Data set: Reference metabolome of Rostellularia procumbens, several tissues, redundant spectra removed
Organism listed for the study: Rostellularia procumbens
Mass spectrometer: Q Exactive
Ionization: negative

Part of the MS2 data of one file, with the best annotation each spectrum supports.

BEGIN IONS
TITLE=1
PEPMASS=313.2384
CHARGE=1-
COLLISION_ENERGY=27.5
59.0138 100 C2H3O2-
253.2167 6 C16H29O2-
271.2279 44 C16H31O3-
313.2384 25 C18H33O4- (precursor)
END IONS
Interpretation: Ion formula C18H33O4-; adduct and structure open.

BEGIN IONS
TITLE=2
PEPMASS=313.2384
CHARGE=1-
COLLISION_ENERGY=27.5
57.0345 4 C3H5O-
70.0773 1
71.0502 7 C4H7O-
81.0345 1 C5H5O-
83.0503 8 C5H7O-
84.0213 1
85.0295 8 C4H5O2-
93.0346 3 C6H5O-
95.0505 4 C6H7O-
99.0451 2 C5H7O2-
101.0608 22 C5H9O2-
102.0640 1
107.0503 1 C7H7O-
113.0609 3 C6H9O2-
185.0078 2
209.1909 2 C14H25O-
265.2157 1
267.2329 7 C17H31O2-
313.2381 100 C18H33O4- (precursor)
END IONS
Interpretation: Ion formula C18H33O4-; adduct and structure open.

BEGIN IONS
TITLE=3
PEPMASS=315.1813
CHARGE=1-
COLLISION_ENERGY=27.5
59.0137 3 C2H3O2-
61.9883 1
71.0138 1 C3H3O2-
72.9929 1 C2HO3-
87.0451 2 C4H7O2-
96.9600 1
97.0295 1 C5H5O2-
97.0659 2 C6H9O-
99.0817 1 C6H11O-
123.0816 2 C8H11O-
125.0613 1 C7H9O2-
125.0976 1 C8H13O-
143.0717 6 C7H11O3-
146.9655 1
171.1028 14 C9H15O3-
195.1388 5 C12H19O2-
213.1499 2 C12H21O3-
225.1500 1 C13H21O3-
235.1703 5 C15H23O2-
251.1654 4 C15H23O3-
253.1812 8 C15H25O3-
269.1759 13 C15H25O4-
283.1382 3
297.1707 2 C16H25O5-
315.1812 100 C16H27O6- (precursor)
END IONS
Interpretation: Ion formula C16H27O6-; adduct and structure open.

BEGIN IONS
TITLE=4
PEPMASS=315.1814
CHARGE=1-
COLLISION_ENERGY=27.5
55.0187 6 C3H3O-
57.0344 6 C3H5O-
59.0138 62 C2H3O2-
71.0138 100 C3H3O2-
73.0295 31 C3H5O2-
83.0138 12 C4H3O2-
85.0295 43 C4H5O2-
89.0244 24 C3H5O3-
95.0139 8 C5H3O2-
99.0088 12 C4H3O3-
101.0245 53 C4H5O3-
113.0245 39 C5H5O3-
119.0352 8 C4H7O4-
159.0303 8 C6H7O5-
161.0456 25 C6H9O5-
END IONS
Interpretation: Ion formula C16H27O6-; adduct and structure open. Class: Prenol lipids.

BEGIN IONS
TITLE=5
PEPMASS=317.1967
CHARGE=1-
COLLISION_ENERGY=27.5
59.0138 22 C2H3O2-
99.0816 4 C6H11O-
237.1864 3 C15H25O2-
241.1446 4 C13H21O4-
255.1966 21 C15H27O3-
257.1758 71 C14H25O4-
258.1789 6
299.1862 8 C16H27O5-
317.1967 100 C16H29O6- (precursor)
END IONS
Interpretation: Ion formula C16H29O6-; adduct and structure open.

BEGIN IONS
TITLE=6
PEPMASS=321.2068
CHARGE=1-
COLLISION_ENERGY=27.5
95.0503 4 C6H7O-
195.1384 10 C12H19O2-
223.1344 11 C13H19O3-
275.2016 27 C18H27O2-
289.1799 6
293.2122 100 C18H29O3-
294.2154 11
321.2073 12 C19H29O4- (precursor)
END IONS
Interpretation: Ion formula C19H29O4-; adduct and structure open.

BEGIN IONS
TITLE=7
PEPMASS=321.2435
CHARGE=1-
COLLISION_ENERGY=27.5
59.0135 3 C2H3O2-
78.9591 3
80.9652 3
89.0955 2
192.7959 2
211.1704 21 C13H23O2-
239.1658 5 C14H23O3-
263.2019 35 C17H27O2-
289.1805 4
303.2331 52 C20H31O2-
304.2349 3
321.2435 100 C20H33O3- (precursor)
END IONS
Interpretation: Ion formula C20H33O3-; adduct and structure open.

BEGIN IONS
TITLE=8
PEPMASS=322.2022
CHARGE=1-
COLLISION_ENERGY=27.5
128.1081 9 C7H14NO-
130.0874 100 C6H12NO2-
172.0980 4 C8H14NO3-
209.1182 5 C12H17O3-
305.1758 6 C18H25O4-
322.2022 38 C18H28NO4- (precursor)
END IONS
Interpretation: Ion formula C18H28NO4-; adduct and structure open.

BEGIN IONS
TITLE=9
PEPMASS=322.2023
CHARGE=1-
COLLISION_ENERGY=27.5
128.1082 7 C7H14NO-
130.0874 100 C6H12NO2-
322.2023 40 C18H28NO4- (precursor)
END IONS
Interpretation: Ion formula C18H28NO4-; adduct and structure open.

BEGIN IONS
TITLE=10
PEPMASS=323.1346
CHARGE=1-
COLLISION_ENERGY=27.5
59.0138 100 C2H3O2-
71.0138 5 C3H3O2-
89.0245 4 C3H5O3-
END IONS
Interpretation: Ion formula C13H23O9-; adduct and structure open.

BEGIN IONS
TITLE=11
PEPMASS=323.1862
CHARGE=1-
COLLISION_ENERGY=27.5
57.0345 31 C3H5O-
59.0138 16 C2H3O2-
69.0345 6 C4H5O-
71.0502 7 C4H7O-
83.0501 12 C5H7O-
91.0190 6
93.0346 5 C6H5O-
95.0504 10 C6H7O-
98.0374 8
107.0501 8 C7H7O-
109.0659 36 C7H9O-
111.0815 8 C7H11O-
116.0719 33
125.0970 5 C8H13O-
127.0765 15 C7H11O2-
127.1130 5 C8H15O-
135.0089 40
135.0817 6 C9H11O-
149.0972 10 C10H13O-
151.0763 17 C9H11O2-
158.0822 9
171.1027 100 C9H15O3-
185.1183 21 C10H17O3-
195.1025 47 C11H15O3-
203.1444 8 C14H19O-
207.1023 6 C12H15O3-
214.9651 18
223.1340 17 C13H19O3-
237.0559 8
247.1339 34 C15H19O3-
265.1443 65 C15H21O4-
281.0450 20
287.1651 22 C18H23O3-
305.1759 39 C18H25O4-
309.0396 8
323.1856 21 C18H27O5- (precursor)
END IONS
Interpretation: C18H27O5-; most likely C18H28O5 as [M-H]-. No structure assigned.

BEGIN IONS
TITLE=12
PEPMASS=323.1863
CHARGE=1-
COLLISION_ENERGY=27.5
57.0345 11 C3H5O-
71.0502 32 C4H7O-
81.0346 4 C5H5O-
83.0502 9 C5H7O-
95.0502 62 C6H7O-
97.0660 12 C6H9O-
109.0659 35 C7H9O-
125.0969 8 C8H13O-
133.0663 5 C9H9O-
135.0818 17 C9H11O-
139.0766 5 C8H11O2-
151.0767 13 C9H11O2-
151.1126 7 C10H15O-
171.1027 100 C9H15O3-
172.1062 5
177.1281 4 C12H17O-
185.1185 4 C10H17O3-
189.1283 10 C13H17O-
209.1179 13 C12H17O3-
223.1339 17 C13H19O3-
233.1180 15 C14H17O3-
247.1347 4 C15H19O3-
249.1494 29 C15H21O3-
263.1648 5 C16H23O3-
265.1448 6 C15H21O4-
277.1801 5
287.1652 16 C18H23O3-
305.1757 34 C18H25O4-
323.1854 7 C18H27O5- (precursor)
END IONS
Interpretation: Ion formula C18H27O5-; adduct and structure open.
